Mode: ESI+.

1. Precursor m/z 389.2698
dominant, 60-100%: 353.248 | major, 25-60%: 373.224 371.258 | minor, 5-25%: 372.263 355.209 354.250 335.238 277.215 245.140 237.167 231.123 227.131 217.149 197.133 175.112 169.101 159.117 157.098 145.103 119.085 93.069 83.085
Composition C24H37O4+; not identified further. Likely class: Steroids and steroid derivatives. RT 3.4 min.
Peak formulas, by exact mass: 371.258 = C24H35O3+ loss of H2O | 353.248 = C24H33O2+ loss of 2 H2O | 335.238 = C24H31O+ loss of 3 H2O | 197.133 = C15H17+ loss of C9H20O4 | 175.112 = C12H15O+ | 169.101 = C13H13+ | 159.117 = C12H15+ | 119.085 = C9H11+ | 93.069 = C7H9+ | 83.085 = C6H11+
Candidates, with the chance of each: 3,12-Diketocholanic acid, CC(CCC(=O)O)C1CCC2C3CCC4CC(=O)CCC4(C)C3CC(=O)C12C as [M+H]+: 0.07 | 7-Ketodeoxycholic acid, CC(CCC(=O)O)C1CCC2C3C(=O)CC4CC(O)CCC4(C)C3CC(O)C12C as [M+H-H2O]+: 0.06 | CC(CCC(=O)O)C1CCC2C3C(O)C(O)C4CC(O)CCC4(C)C3CC(O)C12C as [M+H-2H2O]+: 0.04 | none of these: 0.83

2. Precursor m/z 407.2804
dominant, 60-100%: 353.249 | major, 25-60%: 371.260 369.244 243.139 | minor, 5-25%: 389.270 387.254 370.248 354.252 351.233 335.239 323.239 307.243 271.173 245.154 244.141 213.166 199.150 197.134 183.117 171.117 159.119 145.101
Formula C24H38O5, ion [M+H]+. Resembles 3-alpha-7-beta-12-keto (CC(CCC(=O)O)C1CCC2C3C(O)CC4CC(O)CCC4(C)C3CC(=O)C12C) but not peak for peak; possibly an isomer. RT 3.7 min.
Peak formulas, by exact mass: 389.270 = C24H37O4+ loss of H2O | 371.260 = C24H35O3+ loss of 2 H2O | 353.249 = C24H33O2+ loss of 3 H2O | 335.239 = C24H31O+ loss of H8O4 | 307.243 = C23H31+ loss of CH8O5 | 245.154 = C16H21O2+ loss of C8H18O3 | 199.150 = C15H19+ | 197.134 = C15H17+ | 183.117 = C14H15+ | 171.117 = C13H15+ | 145.101 = C11H13+

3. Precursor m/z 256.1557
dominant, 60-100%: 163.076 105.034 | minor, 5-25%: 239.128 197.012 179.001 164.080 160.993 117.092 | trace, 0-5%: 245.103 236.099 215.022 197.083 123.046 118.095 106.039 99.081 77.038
C13H22NO4+; most likely C13H18O4 as [M+NH4]+. No structure assigned. RT 3.6 min.
Peak formulas, by exact mass: 239.128 = C13H19O4+ loss of NH3 | 163.076 = C10H11O2+ loss of C3H11NO2 | 117.092 = C6H13O2+ loss of C7H9NO2 | 105.034 = C7H5O+ loss of C6H17NO3 | 99.081 = C6H11O+ loss of C7H11NO3
Candidates for C13H18O4 [M+NH4]+, with the chance of each: 1-(2-hydroxypropoxy)propan-2-yl benzoate, CC(O)COCC(C)OC(=O)c1ccccc1: 0.28 | 1-(1-hydroxypropan-2-yloxy)propan-2-yl benzoate, CC(CO)OCC(C)OC(=O)c1ccccc1: 0.09 | 2-(2-hydroxypropoxy)propyl benzoate, CC(O)COC(C)COC(=O)c1ccccc1: 0.07 | 2-(1-hydroxypropan-2-yloxy)propyl benzoate, CC(CO)OC(C)COC(=O)c1ccccc1: 0.03 | none of these: 0.53

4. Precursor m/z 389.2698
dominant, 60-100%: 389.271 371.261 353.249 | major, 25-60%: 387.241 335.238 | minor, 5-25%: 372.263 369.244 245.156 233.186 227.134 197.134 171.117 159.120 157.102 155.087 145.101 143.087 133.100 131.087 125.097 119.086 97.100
Composition C24H37O4+; not identified further. Likely class: Steroids and steroid derivatives. RT 3.5 min.
Peak formulas, by exact mass: 389.271 = precursor | 371.261 = C24H35O3+ loss of H2O | 353.249 = C24H33O2+ loss of 2 H2O | 335.238 = C24H31O+ loss of 3 H2O | 245.156 = C16H21O2+ loss of C8H16O2 | 197.134 = C15H17+ loss of C9H20O4 | 171.117 = C13H15+ | 157.102 = C12H13+ | 155.087 = C12H11+ | 145.101 = C11H13+ | 125.097 = C8H13O+ | 119.086 = C9H11+
Candidates for C24H36O4 [M+H]+, with the chance of each: 3,12-Diketocholanic acid, CC(CCC(=O)O)C1CCC2C3CCC4CC(=O)CCC4(C)C3CC(=O)C12C: 0.10 | none of these: 0.90

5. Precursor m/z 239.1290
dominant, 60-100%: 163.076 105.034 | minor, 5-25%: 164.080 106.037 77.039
C13H19O4+; most likely C13H18O4 as [M+H]+. No structure assigned. Likely class: Benzene and substituted derivatives. RT 3.5 min.
Peak formulas, by exact mass: 163.076 = C10H11O2+ loss of C3H8O2 | 105.034 = C7H5O+ loss of C6H14O3 | 77.039 = C6H5+ loss of C7H14O4
Candidates for C13H18O4 [M+H]+, with the chance of each: 1-(2-hydroxypropoxy)propan-2-yl benzoate, CC(O)COCC(C)OC(=O)c1ccccc1: 0.30 | 3-(3-hydroxypropoxy)propyl benzoate, O=C(OCCCOCCCO)c1ccccc1: 0.12 | 2-(2-hydroxypropoxy)propyl benzoate, CC(O)COC(C)COC(=O)c1ccccc1: 0.06 | 1-(1-hydroxypropan-2-yloxy)propan-2-yl benzoate, CC(CO)OCC(C)OC(=O)c1ccccc1: 0.06 | 2-(1-hydroxypropan-2-yloxy)propyl benzoate, CC(CO)OC(C)COC(=O)c1ccccc1: 0.03 | none of these: 0.43

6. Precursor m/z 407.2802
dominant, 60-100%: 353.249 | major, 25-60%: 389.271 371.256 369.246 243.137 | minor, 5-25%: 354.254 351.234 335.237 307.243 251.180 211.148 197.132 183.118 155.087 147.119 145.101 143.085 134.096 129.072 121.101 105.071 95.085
Composition C24H39O5+; not identified further. Likely class: Steroids and steroid derivatives. RT 3.8 min.
Peak formulas, by exact mass: 389.271 = C24H37O4+ loss of H2O | 353.249 = C24H33O2+ loss of 3 H2O | 335.237 = C24H31O+ loss of H8O4 | 307.243 = C23H31+ loss of CH8O5 | 197.132 = C15H17+ | 183.118 = C14H15+ | 155.087 = C12H11+ | 145.101 = C11H13+ | 121.101 = C9H13+ | 95.085 = C7H11+
Candidates for C24H38O5 [M+H]+, with the chance of each: 3-alpha-7-beta-12-keto, CC(CCC(=O)O)C1CCC2C3C(O)CC4CC(O)CCC4(C)C3CC(=O)C12C: 0.12 | 7-Ketodeoxycholic acid, CC(CCC(=O)O)C1CCC2C3C(=O)CC4CC(O)CCC4(C)C3CC(O)C12C: 0.04 | CC(CCC(=O)O)C1CCC2C3C(O)CC4CC(O)CCC4(C)C3C(=O)CC12C: 0.04 | none of these: 0.80

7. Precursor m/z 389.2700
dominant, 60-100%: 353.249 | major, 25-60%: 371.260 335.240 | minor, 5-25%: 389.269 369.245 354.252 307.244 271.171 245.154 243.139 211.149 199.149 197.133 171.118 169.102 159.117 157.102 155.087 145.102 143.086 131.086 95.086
Composition C24H37O4+; not identified further. Likely class: Steroids and steroid derivatives. RT 3.7 min.
Peak formulas, by exact mass: 389.269 = precursor | 371.260 = C24H35O3+ loss of H2O | 353.249 = C24H33O2+ loss of 2 H2O | 335.240 = C24H31O+ loss of 3 H2O | 307.244 = C23H31+ loss of CH6O4 | 271.171 = C18H23O2+ loss of C6H14O2 | 245.154 = C16H21O2+ loss of C8H16O2 | 243.139 = C16H19O2+ loss of C8H18O2 | 211.149 = C16H19+ loss of C8H18O4 | 199.149 = C15H19+ loss of C9H18O4 | 197.133 = C15H17+ loss of C9H20O4 | 171.118 = C13H15+ | 169.102 = C13H13+ | 159.117 = C12H15+ | 157.102 = C12H13+ | 155.087 = C12H11+ | 145.102 = C11H13+ | 143.086 = C11H11+ | 131.086 = C10H11+ | 95.086 = C7H11+

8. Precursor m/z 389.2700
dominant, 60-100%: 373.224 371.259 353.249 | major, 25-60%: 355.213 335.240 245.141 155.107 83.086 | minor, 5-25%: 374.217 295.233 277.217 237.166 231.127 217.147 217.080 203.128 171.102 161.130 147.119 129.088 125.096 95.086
Composition C24H37O4+; not identified further. RT 3.4 min.
Peak formulas, by exact mass: 371.259 = C24H35O3+ loss of H2O | 353.249 = C24H33O2+ loss of 2 H2O | 335.240 = C24H31O+ loss of 3 H2O | 277.217 = C18H29O2+ loss of C6H8O2 | 203.128 = C10H19O4+ loss of C14H18 | 171.102 = C9H15O3+ | 155.107 = C9H15O2+ | 125.096 = C8H13O+ | 95.086 = C7H11+ | 83.086 = C6H11+
Candidates, with the chance of each: 3,12-Diketocholanic acid, CC(CCC(=O)O)C1CCC2C3CCC4CC(=O)CCC4(C)C3CC(=O)C12C as [M+H]+: 0.25 | 7-Ketodeoxycholic acid, CC(CCC(=O)O)C1CCC2C3C(=O)CC4CC(O)CCC4(C)C3CC(O)C12C as [M+H-H2O]+: 0.09 | 7,12-Dioxo-5beta-cholan-24-oic acid, CC(CCC(=O)O)C1CCC2C3C(=O)CC4CCCCC4(C)C3CC(=O)C12C as [M+H]+: 0.03 | none of these: 0.63

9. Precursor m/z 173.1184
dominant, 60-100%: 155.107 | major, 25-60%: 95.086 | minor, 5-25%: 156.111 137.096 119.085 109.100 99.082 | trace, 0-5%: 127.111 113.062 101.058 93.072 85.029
C9H17O3+; most likely C9H16O3 as [M+H]+. No structure assigned. RT 3.4 min.
Peak formulas, by exact mass: 155.107 = C9H15O2+ loss of H2O | 137.096 = C9H13O+ loss of 2 H2O | 99.082 = C6H11O+ loss of C3H6O2 | 95.086 = C7H11+ loss of C2H6O3 | 85.029 = C4H5O2+ loss of C5H12O
Candidates for C9H16O3 [M+H]+, with the chance of each: 4-oxononanoic acid, CCCCCC(=O)CCC(=O)O: 0.20 | 6-(2-hydroxybutyl)oxan-2-one, CCC(O)CC1CCCC(=O)O1: 0.06 | none of these: 0.74

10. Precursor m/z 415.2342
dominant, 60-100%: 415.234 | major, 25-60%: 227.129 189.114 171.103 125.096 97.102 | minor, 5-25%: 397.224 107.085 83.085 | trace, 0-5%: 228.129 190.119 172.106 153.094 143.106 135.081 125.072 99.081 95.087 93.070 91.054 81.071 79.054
Composition C21H35O8+; not identified further. RT 3.6 min.
Peak formulas, by exact mass: 415.234 = precursor | 397.224 = C21H33O7+ loss of H2O | 227.129 = C12H19O4+ loss of C9H16O4 | 189.114 = C9H17O4+ | 171.103 = C9H15O3+ | 143.106 = C8H15O2+ | 135.081 = C9H11O+ | 125.096 = C8H13O+ | 107.085 = C8H11+ | 99.081 = C6H11O+ | 97.102 = C7H13+ | 93.070 = C7H9+ | 91.054 = C7H7+ | 83.085 = C6H11+ | 81.071 = C6H9+ | 79.054 = C6H7+

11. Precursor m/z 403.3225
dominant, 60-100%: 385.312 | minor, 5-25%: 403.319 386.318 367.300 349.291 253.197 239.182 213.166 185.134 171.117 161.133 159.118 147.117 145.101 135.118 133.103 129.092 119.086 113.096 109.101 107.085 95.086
Composition C26H43O3+; not identified further. Likely class: Steroids and steroid derivatives. RT 3.8 min.
Peak formulas, by exact mass: 403.319 = precursor | 385.312 = C26H41O2+ loss of H2O | 367.300 = C26H39O+ loss of 2 H2O | 349.291 = C26H37+ loss of 3 H2O | 213.166 = C16H21+ loss of C10H22O3 | 185.134 = C14H17+ | 171.117 = C13H15+ | 161.133 = C12H17+ | 159.118 = C12H15+ | 147.117 = C11H15+ | 145.101 = C11H13+ | 129.092 = C7H13O2+ | 119.086 = C9H11+ | 113.096 = C7H13O+ | 109.101 = C8H13+ | 107.085 = C8H11+ | 95.086 = C7H11+

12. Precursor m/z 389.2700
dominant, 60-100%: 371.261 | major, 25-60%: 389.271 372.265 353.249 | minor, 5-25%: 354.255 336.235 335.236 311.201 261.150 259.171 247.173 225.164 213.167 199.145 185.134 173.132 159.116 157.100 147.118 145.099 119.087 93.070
Composition C24H37O4+; not identified further. Likely class: Steroids and steroid derivatives. RT 3.4 min.
Peak formulas, by exact mass: 389.271 = precursor | 371.261 = C24H35O3+ loss of H2O | 353.249 = C24H33O2+ loss of 2 H2O | 335.236 = C24H31O+ loss of 3 H2O | 311.201 = C21H27O2+ loss of C3H10O2 | 261.150 = C16H21O3+ loss of C8H16O | 259.171 = C17H23O2+ loss of C7H14O2 | 225.164 = C17H21+ loss of C7H16O4 | 173.132 = C13H17+ | 147.118 = C11H15+ | 119.087 = C9H11+ | 93.070 = C7H9+

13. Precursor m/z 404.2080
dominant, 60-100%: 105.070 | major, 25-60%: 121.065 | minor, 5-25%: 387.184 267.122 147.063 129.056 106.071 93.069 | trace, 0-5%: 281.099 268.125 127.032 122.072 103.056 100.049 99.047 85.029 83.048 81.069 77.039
C22H30NO6+; most likely C22H26O6 as [M+NH4]+. No structure assigned. RT 4.1 min.
Peak formulas, by exact mass: 267.122 = C14H19O5+ loss of C8H11NO | 129.056 = C6H9O3+ | 121.065 = C8H9O+ | 105.070 = C8H9+ | 93.069 = C7H9+
Candidates for C22H26O6 [M+NH4]+, with the chance of each: Cc1ccc(C2OC3COC(c4ccc(C)cc4)OC3C(C(O)CO)O2)cc1: 0.47 | Cc1ccc(C2OCC(C(O)C(O)C3COC(c4ccc(C)cc4)O3)O2)cc1: 0.09 | Cc1ccccc1C1OC2COC(c3ccccc3C)OC2C(C(O)CO)O1: 0.04 | Cc1ccc(C2OCC(C3OC(c4ccc(C)cc4)OC3C(O)CO)O2)cc1: 0.03 | none of these: 0.37

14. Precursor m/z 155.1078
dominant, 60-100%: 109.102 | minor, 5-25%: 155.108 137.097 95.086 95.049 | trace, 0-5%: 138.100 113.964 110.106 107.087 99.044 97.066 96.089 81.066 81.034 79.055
C9H15O2+; most likely C9H14O2 as [M+H]+. No structure assigned. RT 3.8 min.
Peak formulas, by exact mass: 155.108 = precursor | 137.097 = C9H13O+ loss of H2O | 109.102 = C8H13+ loss of CH2O2 | 95.086 = C7H11+ loss of C2H4O2 | 95.049 = C6H7O+ loss of C3H8O | 81.034 = C5H5O+ loss of C4H10O
Candidates for C9H14O2 [M+H]+, with the chance of each: 2-nonen-4-olide, CCCCCC1C=CC(=O)O1: 0.43 | 2-butan-2-yl-2,3-dihydropyran-6-one, CCC(C)C1CC=CC(=O)O1: 0.05 | 2-butyl-3-methyl-2H-furan-5-one, CCCCC1OC(=O)C=C1C: 0.03 | none of these: 0.49

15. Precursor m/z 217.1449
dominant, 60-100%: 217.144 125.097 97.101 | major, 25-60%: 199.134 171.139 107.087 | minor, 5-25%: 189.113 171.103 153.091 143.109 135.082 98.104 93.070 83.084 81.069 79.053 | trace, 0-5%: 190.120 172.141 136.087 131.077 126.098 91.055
Composition C11H21O4+; not identified further. RT 3.7 min.
Peak formulas, by exact mass: 217.144 = precursor | 199.134 = C11H19O3+ loss of H2O | 189.113 = C9H17O4+ loss of C2H4 | 171.139 = C10H19O2+ loss of CH2O2 | 171.103 = C9H15O3+ loss of C2H6O | 153.091 = C9H13O2+ loss of C2H8O2 | 135.082 = C9H11O+ loss of C2H10O3 | 125.097 = C8H13O+ loss of C3H8O3 | 107.087 = C8H11+ loss of C3H10O4 | 97.101 = C7H13+ loss of C4H8O4 | 93.070 = C7H9+ loss of C4H12O4 | 91.055 = C7H7+ loss of C4H14O4

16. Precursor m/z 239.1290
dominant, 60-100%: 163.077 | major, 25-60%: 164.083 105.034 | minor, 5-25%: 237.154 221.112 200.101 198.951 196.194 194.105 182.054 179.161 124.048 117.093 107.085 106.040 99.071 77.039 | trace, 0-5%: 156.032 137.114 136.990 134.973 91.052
C13H19O4+; most likely C13H18O4 as [M+H]+. No structure assigned. RT 4.0 min.
Peak formulas, by exact mass: 164.083 = C10H12O2+• | 163.077 = C10H11O2+ loss of C3H8O2 | 107.085 = C8H11+ loss of C5H8O4 | 105.034 = C7H5O+ loss of C6H14O3 | 77.039 = C6H5+ loss of C7H14O4
Candidates for C13H18O4 [M+H]+, with the chance of each: 1-(2-hydroxypropoxy)propan-2-yl benzoate, CC(O)COCC(C)OC(=O)c1ccccc1: 0.31 | 1-(1-hydroxypropan-2-yloxy)propan-2-yl benzoate, CC(CO)OCC(C)OC(=O)c1ccccc1: 0.05 | none of these: 0.64

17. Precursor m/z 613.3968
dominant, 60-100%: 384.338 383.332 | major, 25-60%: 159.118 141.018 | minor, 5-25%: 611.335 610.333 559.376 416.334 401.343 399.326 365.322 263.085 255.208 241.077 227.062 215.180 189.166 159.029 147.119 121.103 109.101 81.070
Composition C33H57O10+; not identified further. RT 4.2 min.
Peak formulas, by exact mass: 401.343 = C27H45O2+ | 399.326 = C27H43O2+ | 384.338 = C27H44O+• | 383.332 = C27H43O+ | 263.085 = C21H11+ | 215.180 = C16H23+ | 159.118 = C12H15+ | 159.029 = C6H7O5+ | 141.018 = C6H5O4+ | 109.101 = C8H13+ | 81.070 = C6H9+
Candidates for C33H56O10 [M+H]+, with the chance of each: cholestane-3,7,12,25-tetrol-3-glucuronide, CC(CCCC(C)(C)O)C1CCC2C3C(O)CC4CC(OC5OC(C(=O)O)C(O)C(O)C5O)CCC4(C)C3CC(O)C12C: 0.21 | none of these: 0.79

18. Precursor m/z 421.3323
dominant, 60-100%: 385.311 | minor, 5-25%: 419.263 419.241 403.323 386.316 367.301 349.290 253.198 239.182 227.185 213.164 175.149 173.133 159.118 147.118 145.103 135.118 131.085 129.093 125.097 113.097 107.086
Composition C26H45O4+; not identified further. Likely class: Steroids and steroid derivatives. RT 3.9 min.
Peak formulas, by exact mass: 403.323 = C26H43O3+ loss of H2O | 385.311 = C26H41O2+ loss of 2 H2O | 367.301 = C26H39O+ loss of 3 H2O | 349.290 = C26H37+ loss of H8O4 | 213.164 = C16H21+ | 175.149 = C13H19+ | 173.133 = C13H17+ | 159.118 = C12H15+ | 147.118 = C11H15+ | 135.118 = C10H15+ | 131.085 = C10H11+ | 125.097 = C8H13O+ | 113.097 = C7H13O+ | 107.086 = C8H11+

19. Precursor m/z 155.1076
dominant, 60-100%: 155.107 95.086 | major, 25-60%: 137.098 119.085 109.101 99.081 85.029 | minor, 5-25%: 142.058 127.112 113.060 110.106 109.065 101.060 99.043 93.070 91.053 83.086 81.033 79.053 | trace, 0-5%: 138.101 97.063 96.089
C9H15O2+; most likely C9H14O2 as [M+H]+. No structure assigned. RT 3.4 min.
Peak formulas, by exact mass: 155.107 = precursor | 127.112 = C8H15O+ loss of CO | 113.060 = C6H9O2+ loss of C3H6 | 109.101 = C8H13+ loss of CH2O2 | 109.065 = C7H9O+ loss of C2H6O | 101.060 = C5H9O2+ loss of C4H6 | 99.081 = C6H11O+ loss of C3H4O | 99.043 = C5H7O2+ loss of C4H8 | 95.086 = C7H11+ loss of C2H4O2 | 93.070 = C7H9+ loss of C2H6O2 | 85.029 = C4H5O2+ loss of C5H10 | 83.086 = C6H11+ loss of C3H4O2 | 81.033 = C5H5O+ loss of C4H10O
Candidates for C9H14O2 [M+H]+, with the chance of each: 5-pent-1-enyloxolan-2-one, CCCC=CC1CCC(=O)O1: 0.14 | 5-(3-methylbut-1-enyl)oxolan-2-one, CC(C)C=CC1CCC(=O)O1: 0.04 | none of these: 0.82

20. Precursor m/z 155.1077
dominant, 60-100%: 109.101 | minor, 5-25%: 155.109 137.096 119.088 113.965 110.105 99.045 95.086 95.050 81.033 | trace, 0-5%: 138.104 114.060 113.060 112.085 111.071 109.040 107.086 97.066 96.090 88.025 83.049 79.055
C9H15O2+; most likely C9H14O2 as [M+H]+. No structure assigned. RT 3.8 min.
Peak formulas, by exact mass: 137.096 = C9H13O+ loss of H2O | 113.060 = C6H9O2+ loss of C3H6 | 109.101 = C8H13+ loss of CH2O2 | 99.045 = C5H7O2+ loss of C4H8 | 95.086 = C7H11+ loss of C2H4O2 | 95.050 = C6H7O+ loss of C3H8O | 81.033 = C5H5O+ loss of C4H10O
Candidates for C9H14O2 [M+H]+, with the chance of each: 2-nonen-4-olide, CCCCCC1C=CC(=O)O1: 0.43 | 2-butan-2-yl-2,3-dihydropyran-6-one, CCC(C)C1CC=CC(=O)O1: 0.05 | 2-butyl-3-methyl-2H-furan-5-one, CCCCC1OC(=O)C=C1C: 0.03 | none of these: 0.49

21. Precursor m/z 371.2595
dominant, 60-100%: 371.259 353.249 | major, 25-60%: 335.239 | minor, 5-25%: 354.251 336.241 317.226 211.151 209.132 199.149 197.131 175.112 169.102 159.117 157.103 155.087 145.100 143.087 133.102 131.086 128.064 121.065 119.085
Composition C24H35O3+; not identified further. Likely class: Steroids and steroid derivatives. RT 3.7 min.
Peak formulas, by exact mass: 371.259 = precursor | 353.249 = C24H33O2+ loss of H2O | 335.239 = C24H31O+ loss of 2 H2O | 317.226 = C24H29+ loss of 3 H2O | 209.132 = C16H17+ loss of C8H18O3 | 199.149 = C15H19+ loss of C9H16O3 | 175.112 = C12H15O+ loss of C12H20O2 | 169.102 = C13H13+ | 159.117 = C12H15+ | 157.103 = C12H13+ | 143.087 = C11H11+ | 133.102 = C10H13+ | 131.086 = C10H11+ | 121.065 = C8H9O+ | 119.085 = C9H11+

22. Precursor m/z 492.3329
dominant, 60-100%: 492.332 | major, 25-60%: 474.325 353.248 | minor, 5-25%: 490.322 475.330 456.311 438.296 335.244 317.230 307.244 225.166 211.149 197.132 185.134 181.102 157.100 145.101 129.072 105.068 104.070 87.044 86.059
Composition C28H46NO6+; not identified further. Likely class: Steroids and steroid derivatives. RT 3.4 min.
Peak formulas, by exact mass: 492.332 = precursor | 474.325 = C28H44NO5+ loss of H2O | 456.311 = C28H42NO4+ loss of 2 H2O | 335.244 = C17H35O6+ loss of C11H11N | 211.149 = C16H19+ | 197.132 = C15H17+ | 185.134 = C14H17+ | 181.102 = C14H13+ | 145.101 = C11H13+ | 104.070 = C4H10NO2+ | 87.044 = C4H7O2+ | 86.059 = C4H8NO+

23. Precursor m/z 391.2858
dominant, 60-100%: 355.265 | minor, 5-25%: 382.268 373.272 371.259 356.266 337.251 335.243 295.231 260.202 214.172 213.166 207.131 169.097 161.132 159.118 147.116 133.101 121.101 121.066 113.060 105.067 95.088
Composition C24H39O4+; not identified further. RT 4.0 min.
Peak formulas, by exact mass: 355.265 = C24H35O2+ loss of 2 H2O | 133.101 = C10H13+ | 121.101 = C9H13+ | 121.066 = C8H9O+ | 113.060 = C6H9O2+

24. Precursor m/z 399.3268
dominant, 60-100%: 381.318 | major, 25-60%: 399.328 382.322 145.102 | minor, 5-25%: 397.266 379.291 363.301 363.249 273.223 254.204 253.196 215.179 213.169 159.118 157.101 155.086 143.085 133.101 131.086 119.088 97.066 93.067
Composition C27H43O2+; not identified further. Likely class: Steroids and steroid derivatives. RT 4.1 min.
Peak formulas, by exact mass: 399.328 = precursor | 381.318 = C27H41O+ loss of H2O | 273.223 = C19H29O+ loss of C8H14O | 254.204 = C19H26+• | 253.196 = C19H25+ loss of C8H18O2 | 215.179 = C16H23+ loss of C11H20O2 | 159.118 = C12H15+ | 157.101 = C12H13+ | 155.086 = C12H11+ | 145.102 = C11H13+ | 133.101 = C10H13+ | 131.086 = C10H11+ | 97.066 = C6H9O+
Candidates, with the chance of each: Secalciferol, C=C1CCC(O)CC1=CC=C1CCCC2(C)C1CCC2C(C)CCC(O)C(C)(C)O as [M+H-H2O]+: 0.30 | Calcitriol, C=C1C(=CC=C2CCCC3(C)C2CCC3C(C)CCCC(C)(C)O)CC(O)CC1O as [M+H-H2O]+: 0.21 | 9,10-seco-5,7,10(19),22-cholestatetraene-1,3-diol, C=C1C(=CC=C2CCCC3(C)C2CCC3C(C)C=CCC(C)C)CC(O)CC1O as [M+H]+: 0.08 | Tacalcitol, C=C1C(=CC=C2CCCC3(C)C2CCC3C(C)CCC(O)C(C)C)CC(O)CC1O as [M+H-H2O]+: 0.07 | none of these: 0.34

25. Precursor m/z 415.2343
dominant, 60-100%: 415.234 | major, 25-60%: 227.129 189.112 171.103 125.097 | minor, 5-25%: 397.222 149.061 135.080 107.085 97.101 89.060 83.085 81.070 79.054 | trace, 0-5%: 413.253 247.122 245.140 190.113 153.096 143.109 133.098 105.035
Composition C21H35O8+; not identified further. RT 3.6 min.
Peak formulas, by exact mass: 415.234 = precursor | 397.222 = C21H33O7+ loss of H2O | 245.140 = C12H21O5+ loss of C9H14O3 | 227.129 = C12H19O4+ loss of C9H16O4 | 189.112 = C9H17O4+ | 171.103 = C9H15O3+ | 149.061 = C9H9O2+ | 135.080 = C9H11O+ | 125.097 = C8H13O+ | 107.085 = C8H11+ | 97.101 = C7H13+ | 89.060 = C4H9O2+ | 83.085 = C6H11+ | 81.070 = C6H9+ | 79.054 = C6H7+

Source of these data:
Organism: Homo sapiens
Mass spectrometer: maXis
Sample metadata: material: stool; cesarean delivery: No; extract: 90% ethanol; clinical group: rotavirus vaccine non-responder; treatment: antibiotic use: <1 week
Title: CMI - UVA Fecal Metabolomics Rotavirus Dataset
